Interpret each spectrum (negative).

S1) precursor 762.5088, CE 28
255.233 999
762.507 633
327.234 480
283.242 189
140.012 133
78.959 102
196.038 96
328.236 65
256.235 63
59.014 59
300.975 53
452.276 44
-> Level 3: PE 16:0_22:6 | C43H74NO8P | [M-H]-. Retention 8.9 min.
Fragment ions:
762.507 C43H73NO8P- precursor
327.234 C22H31O2-
283.242 C21H31-
255.233 C16H31O2-
196.038 C5H11NO5P-
140.012 C2H7NO4P-
78.959 O3P-
59.014 C2H3O2-

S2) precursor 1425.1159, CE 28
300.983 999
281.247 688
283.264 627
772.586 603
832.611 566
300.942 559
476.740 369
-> Not annotated. Retention 9.0 min.

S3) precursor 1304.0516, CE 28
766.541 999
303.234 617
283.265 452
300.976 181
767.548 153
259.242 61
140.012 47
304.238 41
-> No annotation. Retention 8.8 min.

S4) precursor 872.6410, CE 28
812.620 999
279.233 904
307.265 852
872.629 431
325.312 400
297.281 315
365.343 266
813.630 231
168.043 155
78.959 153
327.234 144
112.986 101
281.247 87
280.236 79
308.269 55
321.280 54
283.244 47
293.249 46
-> Lipid: PC 39:2 (C47H90NO8P, [M+HCOO]-). Retention 9.1 min.
Fragment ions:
812.620 C46H87NO8P-
365.343 C24H45O2-
327.234 C22H31O2-
325.312 C21H41O2-
321.280 C21H37O2-
307.265 C20H35O2-
297.281 C19H37O2-
293.249 C19H33O2-
283.244 C21H31-
279.233 C18H31O2-
168.043 C4H11NO4P-
78.959 O3P-

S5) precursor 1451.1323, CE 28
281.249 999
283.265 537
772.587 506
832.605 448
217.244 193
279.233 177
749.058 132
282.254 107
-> No confident match or formula. Retention 9.0 min.

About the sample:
Source: Mus musculus
Mass spectrometer: Thermo Q Exactive HF hybrid Orbitrap
Material: liver
Medium: standard chow diet
Dataset: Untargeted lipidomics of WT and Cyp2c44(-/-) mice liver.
